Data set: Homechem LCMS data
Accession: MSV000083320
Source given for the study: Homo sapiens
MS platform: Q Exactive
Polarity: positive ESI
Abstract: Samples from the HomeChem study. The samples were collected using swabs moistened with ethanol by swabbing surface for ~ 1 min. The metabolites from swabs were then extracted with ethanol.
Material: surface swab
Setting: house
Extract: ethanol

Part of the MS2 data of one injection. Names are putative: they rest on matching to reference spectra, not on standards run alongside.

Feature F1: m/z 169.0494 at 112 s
strong (>30%): 141.0545 [C7H9O3+ (loss of CO)] 169.0495 [precursor]
medium (5-30%): 81.0700 [C6H9+ (loss of C2O4)] 109.0284 [C6H5O2+ (loss of C2H4O2)] 109.0647 111.0076 [C5H3O3+ (loss of C3H6O)] 111.0439 [C6H7O2+ (loss of C2H2O2)] 123.0803 125.0597 [C7H9O2+ (loss of CO2)] 126.0310 [C6H6O3+•] 151.0391 [C8H7O3+ (loss of H2O)] 154.0259
weak (<5%): 81.0336 [C5H5O+ (loss of C3H4O3)]
Interpretation: The ion is C8H9O4+.

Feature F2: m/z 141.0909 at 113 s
strong (>30%): 81.0700 [C6H9+ (loss of C2H4O2)] 95.0491 [C6H7O+ (loss of C2H6O)] 95.0855 [C7H11+ (loss of CH2O2)] 97.0648 [C6H9O+ (loss of C2H4O)] 123.0803 [C8H11O+ (loss of H2O)] 141.0909 [precursor]
medium (5-30%): 83.0493 [C5H7O+ (loss of C3H6O)] 85.0286 [C4H5O2+ (loss of C4H8)] 99.0441 [C5H7O2+ (loss of C3H6)] 99.0802 [C6H11O+ (loss of C2H2O)] 113.0596 [C6H9O2+ (loss of C2H4)] 113.0960 [C7H13O+ (loss of CO)] 123.0633 126.0312
Interpretation: The ion is C8H13O2+.

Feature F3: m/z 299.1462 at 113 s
strong (>30%): 299.1461 [precursor]
medium (5-30%): 241.1043 [C10H18NaO5+ (loss of C3H6O)] 251.1251 [C12H20NaO4+ (loss of CH4O2)] 281.1357 [C13H22NaO5+ (loss of H2O)]
weak (<5%): 99.0437 [C5H7O2+] 135.0801 [C9H11O+] 167.0681 [C7H12NaO3+] 223.0955 225.1101 [C10H18NaO4+ (loss of C3H6O2)] 269.1344
Interpretation: Likely formula C13H24O6 ([M+Na]+, ion C13H24NaO6+).

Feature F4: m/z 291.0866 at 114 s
strong (>30%): 123.0440 [C7H7O2+] 139.0389 [C7H7O3+]
medium (5-30%): 147.0439 [C9H7O2+] 161.0597 [C10H9O2+] 165.0546 [C9H9O3+] 179.0702 [C10H11O3+] 207.0651 [C11H11O4+ (loss of C4H4O2)] 291.0860 [precursor]
Interpretation: C15H14O6, seen as [M+H]+. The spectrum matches epicatechin, Oc1cc(O)c2c(c1)OC(c1ccc(O)c(O)c1)C(O)C2 (MSI level 2). The spectrum does not separate it from 3`,4,4`,5,7-Pentahydroxyflavan (Oc1cc(O)c2c(c1)OC(c1ccc(O)c(O)c1)CC2O).

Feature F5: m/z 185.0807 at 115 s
strong (>30%): 125.0596 [C7H9O2+ (loss of C2H4O2)] 153.0545 [C8H9O3+ (loss of CH4O)] 154.0623 [C8H10O3+•] 185.0807 [precursor]
medium (5-30%): 110.0361 170.0572
weak (<5%): 139.0388 [C7H7O3+ (loss of C2H6O)]
Interpretation: 3,4,5-Trimethoxyphenol, C9H12O4, [M+H]+, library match (level 2). SMILES COc1cc(O)cc(OC)c1OC

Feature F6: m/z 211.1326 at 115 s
strong (>30%): 99.0440 [C5H7O2+]
medium (5-30%): 93.0699 [C7H9+] 95.0491 [C6H7O+] 109.0648 [C7H9O+] 123.0805 [C8H11O+ (loss of C4H8O2)] 133.1010 [C10H13+ (loss of C2H6O3)] 135.0802 [C9H11O+ (loss of C3H8O2)] 151.1116 [C10H15O+ (loss of C2H4O2)] 153.0908 [C9H13O2+ (loss of C3H6O)] 169.1223 [C10H17O2+ (loss of C2H2O)] 193.1217 [C12H17O2+ (loss of H2O)] 211.1309 [precursor]
weak (<5%): 95.0856 [C7H11+] 111.0804 [C7H11O+]
Interpretation: The ion is C12H19O3+.

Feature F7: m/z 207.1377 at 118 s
strong (>30%): 149.0961 [C10H13O+ (loss of C3H6O)] 207.1378 [precursor]
medium (5-30%): 95.0490 [C6H7O+] 105.0699 [C8H9+] 107.0852 [C8H11+] 109.0647 [C7H9O+ (loss of C6H10O)] 119.0856 [C9H11+ (loss of C4H8O2)] 123.0803 [C8H11O+ (loss of C5H8O)] 135.0801 [C9H11O+ (loss of C4H8O)] 147.0803 [C10H11O+ (loss of C3H8O)] 147.1166 [C11H15+ (loss of C2H4O2)] 161.0959 [C11H13O+ (loss of C2H6O)] 165.0907 [C10H13O2+ (loss of C3H6)] 189.1270 [C13H17O+ (loss of H2O)]
Interpretation: The ion is C13H19O2+.

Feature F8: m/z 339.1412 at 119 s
strong (>30%): 339.1418 [precursor]
medium (5-30%): 239.0892 [C10H16NaO5+] 321.1306 [C15H22NaO6+ (loss of H2O)]
weak (<5%): 281.0995 [C12H18NaO6+ (loss of C3H6O)] 303.2901
Interpretation: The ion is C15H24NaO7+.

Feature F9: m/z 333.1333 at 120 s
strong (>30%): 137.0597 [C8H9O2+] 167.0703 [C9H11O3+]
medium (5-30%): 121.0647 [C8H9O+] 153.0542 [C8H9O3+] 181.0864 [C10H13O3+] 213.0913 [C14H13O2+] 273.1108 288.0995 301.1075 [C17H17O5+ (loss of CH4O)]
weak (<5%): 133.0652 [C9H9O+] 223.0765 333.1378
Interpretation: The ion is C18H21O6+.

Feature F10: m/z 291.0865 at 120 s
strong (>30%): 123.0440 [C7H7O2+] 139.0389 [C7H7O3+]
medium (5-30%): 147.0439 [C9H7O2+] 161.0596 [C10H9O2+] 165.0544 [C9H9O3+] 207.0650 [C11H11O4+ (loss of C4H4O2)] 291.0854 [precursor]
weak (<5%): 151.0387 [C8H7O3+] 179.0698 [C10H11O3+]
Interpretation: Putatively epicatechin (C15H14O6, [M+H]+): Oc1cc(O)c2c(c1)OC(c1ccc(O)c(O)c1)C(O)C2 The isomer 3`,4,4`,5,7-Pentahydroxyflavan (Oc1cc(O)c2c(c1)OC(c1ccc(O)c(O)c1)CC2O) fits about as well.

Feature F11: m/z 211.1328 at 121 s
strong (>30%): 99.0440 [C5H7O2+]
medium (5-30%): 93.0699 [C7H9+] 95.0491 [C6H7O+] 109.0648 [C7H9O+] 133.1010 [C10H13+ (loss of C2H6O3)] 135.0803 [C9H11O+ (loss of C3H8O2)] 151.1117 [C10H15O+ (loss of C2H4O2)] 153.0909 [C9H13O2+ (loss of C3H6O)] 169.1222 [C10H17O2+ (loss of C2H2O)]
Interpretation: The ion is C12H19O3+.

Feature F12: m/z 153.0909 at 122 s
strong (>30%): 95.0491 [C6H7O+ (loss of C3H6O)]
medium (5-30%): 93.0699 [C7H9+ (loss of C2H4O2)] 107.0855 [C8H11+ (loss of CH2O2)] 111.0804 [C7H11O+ (loss of C2H2O)] 125.0596 [C7H9O2+ (loss of C2H4)] 135.0803 [C9H11O+ (loss of H2O)] 153.0909 [precursor]
weak (<5%): 79.0544 [C6H7+ (loss of C3H6O2)] 110.0362
Interpretation: The ion is C9H13O2+.

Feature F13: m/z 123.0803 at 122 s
strong (>30%): 95.0855 [C7H11+ (loss of CO)] 123.0803 [precursor]
medium (5-30%): 79.0544 [C6H7+ (loss of C2H4O)] 81.0336 [C5H5O+ (loss of C3H6)] 81.0700 [C6H9+ (loss of C2H2O)] 93.0698 [C7H9+ (loss of CH2O)] 95.0491 [C6H7O+ (loss of C2H4)] 105.0698 [C8H9+ (loss of H2O)]
Interpretation: The ion is C8H11O+. May be an in-source fragment.

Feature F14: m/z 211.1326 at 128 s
strong (>30%): 99.0440 [C5H7O2+]
medium (5-30%): 93.0698 [C7H9+] 95.0491 [C6H7O+] 109.0647 [C7H9O+] 133.1010 [C10H13+ (loss of C2H6O3)] 135.0803 [C9H11O+ (loss of C3H8O2)] 151.1116 [C10H15O+ (loss of C2H4O2)] 153.0909 [C9H13O2+ (loss of C3H6O)] 169.1221 [C10H17O2+ (loss of C2H2O)] 211.1325 [precursor]
Interpretation: The ion is C12H19O3+.

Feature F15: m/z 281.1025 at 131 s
strong (>30%): 81.0336 [C5H5O+] 191.0700 [C11H11O3+ (loss of C3H6O3)] 204.0779 [C12H12O3+•] 220.0731 [C12H12O4+•] 221.0807 [C12H13O4+ (loss of C2H4O2)] 235.0962 [C13H15O4+ (loss of CH2O2)] 263.0912 [C14H15O5+ (loss of H2O)] 281.1016 [precursor]
medium (5-30%): 192.0776 [C11H12O3+•] 206.0569 [C11H10O4+•] 209.0807 [C11H13O4+ (loss of C3H4O2)] 219.0652 [C12H11O4+ (loss of C2H6O2)] 223.0956 [C12H15O4+ (loss of C2H2O2)] 234.0886 [C13H14O4+•]
Interpretation: The ion is C14H17O6+.

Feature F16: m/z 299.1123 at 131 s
strong (>30%): 182.0571 [C9H10O4+•] 192.0778 [C11H12O3+•] 194.0570 [C10H10O4+•] 197.0807 [C10H13O4+] 208.0727 [C11H12O4+•] 220.0730 [C12H12O4+•] 223.0963 [C12H15O4+ (loss of C2H4O3)] 235.0965 [C13H15O4+ (loss of CH2O2 + H2O)] 236.0679 [C12H12O5+•] 251.0916 [C13H15O5+ (loss of CH4O2)] 281.1356
medium (5-30%): 195.1014 [C11H15O3+] 209.0807 [C11H13O4+ (loss of C3H6O3)] 281.1018 [C14H17O6+ (loss of H2O)]
Interpretation: The ion is C14H19O7+.

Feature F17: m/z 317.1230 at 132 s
strong (>30%): 167.0702 [C9H11O3+] 182.0572 [C9H10O4+•] 194.0570 [C10H10O4+•] 197.0806 [C10H13O4+] 209.0812 [C11H13O4+]
medium (5-30%): 81.0335 [C5H5O+] 153.0545 [C8H9O3+] 178.0618 [C10H10O3+•] 181.0859 [C10H13O3+] 185.0810 [C9H13O4+] 235.0966 [C13H15O4+ (loss of CH6O4)] 251.0921 [C13H15O5+ (loss of CH6O3)] 263.0916 [C14H15O5+ (loss of 3 H2O)] 281.1007
Interpretation: Likely formula C14H20O8 ([M+H]+, ion C14H21O8+).

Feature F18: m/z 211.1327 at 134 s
strong (>30%): 99.0440 [C5H7O2+]
medium (5-30%): 93.0698 [C7H9+] 95.0491 [C6H7O+] 109.0647 [C7H9O+] 133.1011 [C10H13+ (loss of C2H6O3)] 135.0803 [C9H11O+ (loss of C3H8O2)] 151.1117 [C10H15O+ (loss of C2H4O2)] 153.0909 [C9H13O2+ (loss of C3H6O)] 169.1222 [C10H17O2+ (loss of C2H2O)]
weak (<5%): 211.1325 [precursor]
Interpretation: The ion is C12H19O3+.

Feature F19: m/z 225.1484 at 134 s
strong (>30%): 85.0285 [C4H5O2+] 123.1167 [C9H15+]
medium (5-30%): 81.0700 [C6H9+] 95.0491 [C6H7O+] 109.1010 [C8H13+] 119.0853 [C9H11+] 121.1010 [C9H13+] 123.0805 [C8H11O+] 125.0595 [C7H9O2+] 139.0753 [C8H11O2+ (loss of C5H10O)] 147.1167 [C11H15+ (loss of C2H6O3)] 149.0961 [C10H13O+ (loss of C3H8O2)] 207.1378 [C13H19O2+ (loss of H2O)] 225.1481 [precursor]
Interpretation: The ion is C13H21O3+.

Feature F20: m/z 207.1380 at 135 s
strong (>30%): 85.0285 [C4H5O2+] 123.1167 [C9H15+ (loss of C4H4O2)] 149.0960 [C10H13O+ (loss of C3H6O)] 207.1378 [precursor]
medium (5-30%): 105.0698 [C8H9+] 107.0855 [C8H11+] 109.1011 [C8H13+ (loss of C5H6O2)] 119.0854 [C9H11+ (loss of C4H8O2)] 121.1011 [C9H13+ (loss of C4H6O2)] 125.0596 [C7H9O2+ (loss of C6H10)] 147.0802 [C10H11O+ (loss of C3H8O)] 147.1167 [C11H15+ (loss of C2H4O2)] 161.0960 [C11H13O+ (loss of C2H6O)] 189.1272 [C13H17O+ (loss of H2O)]
Interpretation: The ion is C13H19O2+.

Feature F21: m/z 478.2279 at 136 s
strong (>30%): 85.0285 [C4H5O2+] 87.0441 [C4H7O2+] 97.0284 [C5H5O2+] 107.0491 [C7H7O+] 115.0389 [C5H7O3+] 133.0495 [C5H9O4+] 149.0596 [C9H9O2+]
medium (5-30%): 131.0492 [C9H7O+] 149.0959 [C10H13O+] 173.0962 [C12H13O+] 187.0754 [C12H11O2+] 191.1064 [C12H15O2+] 203.0699 [C12H11O3+] 245.1170 [C15H17O3+]
Interpretation: [M+NH4]+ of C21H32O11; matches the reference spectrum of CC(CCc1ccc(O)cc1)OC1OC(COC2OCC(O)(CO)C2O)C(O)C(O)C1O. Isomers are not excluded.

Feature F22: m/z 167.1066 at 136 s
strong (>30%): 107.0855 [C8H11+ (loss of C2H4O2)] 109.0648 [C7H9O+ (loss of C3H6O)] 167.1066 [precursor]
medium (5-30%): 79.0544 [C6H7+ (loss of C4H8O2)] 81.0700 [C6H9+ (loss of C4H6O2)] 84.9598 93.0699 [C7H9+ (loss of C3H6O2)] 121.0648 [C8H9O+ (loss of C2H6O)] 121.1011 [C9H13+ (loss of CH2O2)] 125.0597 [C7H9O2+ (loss of C3H6)] 125.0961 131.0854 [C10H11+ (loss of 2 H2O)] 149.0597 149.0961 [C10H13O+ (loss of H2O)]
Interpretation: The ion is C10H15O2+.

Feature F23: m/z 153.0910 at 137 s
strong (>30%): 95.0491 [C6H7O+ (loss of C3H6O)] 111.0440 [C6H7O2+ (loss of C3H6)] 125.0596 [C7H9O2+ (loss of C2H4)]
medium (5-30%): 79.0544 [C6H7+ (loss of C3H6O2)] 93.0335 [C6H5O+ (loss of C3H8O)] 93.0699 [C7H9+ (loss of C2H4O2)] 107.0855 [C8H11+ (loss of CH2O2)] 109.0647 [C7H9O+ (loss of C2H4O)] 110.0362 111.0803 [C7H11O+ (loss of C2H2O)] 125.0959 135.0803 [C9H11O+ (loss of H2O)] 153.0909 [precursor]
weak (<5%): 81.0701 [C6H9+ (loss of C3H4O2)]
Interpretation: The ion is C9H13O2+.

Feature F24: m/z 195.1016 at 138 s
strong (>30%): 107.0491 [C7H7O+ (loss of C4H8O2)] 135.0803 [C9H11O+ (loss of C2H4O2)] 163.0753 [C10H11O2+ (loss of CH4O)] 167.0702 [C9H11O3+ (loss of C2H4)] 195.1016 [precursor]
medium (5-30%): 79.0543 [C6H7+] 105.0699 [C8H9+ (loss of C3H6O3)] 107.0855 [C8H11+ (loss of C3H4O3)] 125.0597 [C7H9O2+ (loss of C4H6O)] 131.0855 [C10H11+ (loss of CH2O2 + H2O)] 149.0959 [C10H13O+ (loss of CH2O2)] 153.0910 [C9H13O2+ (loss of C2H2O)] 177.0908 [C11H13O2+ (loss of H2O)] 180.0780 [C10H12O3+•]
Interpretation: The ion is C11H15O3+.

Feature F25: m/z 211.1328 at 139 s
strong (>30%): 99.0440 [C5H7O2+]
medium (5-30%): 93.0698 [C7H9+] 95.0491 [C6H7O+] 95.0854 [C7H11+] 107.0855 [C8H11+] 109.0647 [C7H9O+] 125.0595 [C7H9O2+ (loss of C5H10O)] 133.1012 [C10H13+ (loss of C2H6O3)] 135.0803 [C9H11O+ (loss of C3H8O2)] 151.1118 [C10H15O+ (loss of C2H4O2)] 153.0910 [C9H13O2+ (loss of C3H6O)] 169.1223 [C10H17O2+ (loss of C2H2O)] 193.1218 [C12H17O2+ (loss of H2O)] 211.1322 [precursor]
Interpretation: The ion is C12H19O3+.

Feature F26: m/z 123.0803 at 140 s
strong (>30%): 79.0544 [C6H7+ (loss of C2H4O)] 95.0855 [C7H11+ (loss of CO)] 123.0803 [precursor]
medium (5-30%): 81.0700 [C6H9+ (loss of C2H2O)] 93.0698 [C7H9+ (loss of CH2O)] 95.0491 [C6H7O+ (loss of C2H4)] 105.0698 [C8H9+ (loss of H2O)]
Interpretation: The ion is C8H11O+.

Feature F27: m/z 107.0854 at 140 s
strong (>30%): 79.0544 [C6H7+ (loss of C2H4)] 91.0542 [C7H7+ (loss of CH4)] 105.0699 107.0855 [precursor]
medium (5-30%): 95.0492
Interpretation: The ion is C8H11+.

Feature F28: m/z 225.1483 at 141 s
strong (>30%): 95.0855 [C7H11+] 123.0804 [C8H11O+] 149.0961 [C10H13O+ (loss of C3H8O2)] 207.1374 [C13H19O2+ (loss of H2O)]
medium (5-30%): 95.0491 [C6H7O+] 99.0440 [C5H7O2+] 107.0855 [C8H11+] 119.0854 [C9H11+] 121.1012 [C9H13+] 161.1324 [C12H17+ (loss of CH2O2 + H2O)] 165.1273 [C11H17O+ (loss of C2H4O2)] 189.1275 [C13H17O+ (loss of 2 H2O)] 207.0652 225.1469 [precursor]
Interpretation: Likely formula C13H20O3 ([M+H]+, ion C13H21O3+).

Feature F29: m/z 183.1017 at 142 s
strong (>30%): 95.0855 [C7H11+ (loss of C3H4O3)] 99.0440 [C5H7O2+ (loss of C5H8O)] 123.0803 [C8H11O+ (loss of C2H4O2)] 137.0596 [C8H9O2+ (loss of C2H6O)] 137.0960 [C9H13O+ (loss of CH2O2)] 165.0911 [C10H13O2+ (loss of H2O)] 183.1017 [precursor]
medium (5-30%): 95.0491 [C6H7O+ (loss of C4H8O2)] 119.0854 [C9H11+ (loss of CH2O2 + H2O)] 123.0439 [C7H7O2+ (loss of C3H8O)] 125.0597 [C7H9O2+ (loss of C3H6O)] 127.0752 [C7H11O2+ (loss of C3H4O)] 147.0803 [C10H11O+ (loss of 2 H2O)] 155.1067 [C9H15O2+ (loss of CO)]
Interpretation: The ion is C10H15O3+.

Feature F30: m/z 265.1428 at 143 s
strong (>30%): 265.1419 [precursor]
medium (5-30%): 99.0440 [C5H7O2+] 105.0697 [C8H9+] 119.0856 [C9H11+] 135.0803 [C9H11O+] 145.1011 [C11H13+] 159.1168 [C12H15+] 161.0961 [C11H13O+] 175.0752 [C11H11O2+ (loss of C4H10O2)] 187.1115 [C13H15O+ (loss of C2H6O3)] 201.1271 [C14H17O+ (loss of CH2O2 + H2O)] 205.1222 [C13H17O2+ (loss of C2H4O2)] 229.1223 [C15H17O2+ (loss of 2 H2O)] 247.1328 [C15H19O3+ (loss of H2O)]
Interpretation: The ion is C15H21O4+.

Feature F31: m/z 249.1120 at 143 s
strong (>30%): 159.0803 [C11H11O+ (loss of C3H6O3)] 249.1118 [precursor]
medium (5-30%): 129.0697 [C10H9+] 131.0855 [C10H11+] 157.0650 [C11H9O+ (loss of C3H8O3)] 161.0960 [C11H13O+ (loss of C3H4O3)] 171.0801 [C12H11O+ (loss of C2H6O3)] 187.0752 [C12H11O2+ (loss of C2H6O2)] 189.0907 [C12H13O2+ (loss of C2H4O2)] 189.1270 191.1062 [C12H15O2+ (loss of C2H2O2)] 204.0782 [C12H12O3+•] 231.1015 [C14H15O3+ (loss of H2O)] 231.1373
Interpretation: The ion is C14H17O4+.

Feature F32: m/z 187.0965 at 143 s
strong (>30%): 99.0440 [C5H7O2+ (loss of C4H8O2)] 127.0754 [C7H11O2+ (loss of C2H4O2)] 187.0961 [precursor]
medium (5-30%): 95.0853 [C7H11+ (loss of C2H4O4)] 97.0648 [C6H9O+ (loss of C3H6O3)] 115.0754 [C6H11O2+ (loss of C3H4O2)] 123.0803 [C8H11O+ (loss of CH2O2 + H2O)] 131.0855 141.0907 [C8H13O2+ (loss of CH2O2)] 145.1013 159.0807 159.1165 169.0861 [C9H13O3+ (loss of H2O)] 169.1001
Interpretation: The ion is C9H15O4+.

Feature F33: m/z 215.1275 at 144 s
strong (>30%): 107.0854 [C8H11+] 125.0960 151.1112 [C10H15O+ (loss of CH2O2 + H2O)] 153.0909 [C9H13O2+ (loss of C2H6O2)] 179.1065 [C11H15O2+ (loss of 2 H2O)] 197.1169 [C11H17O3+ (loss of H2O)] 215.1273 [precursor]
medium (5-30%): 81.0700 [C6H9+] 95.0856 [C7H11+] 101.0596 [C5H9O2+] 111.0437 [C6H7O2+] 111.0804 [C7H11O+] 127.1118 [C8H15O+ (loss of C3H4O3)] 137.0962 [C9H13O+ (loss of C2H6O3)]
Interpretation: The ion is C11H19O4+.
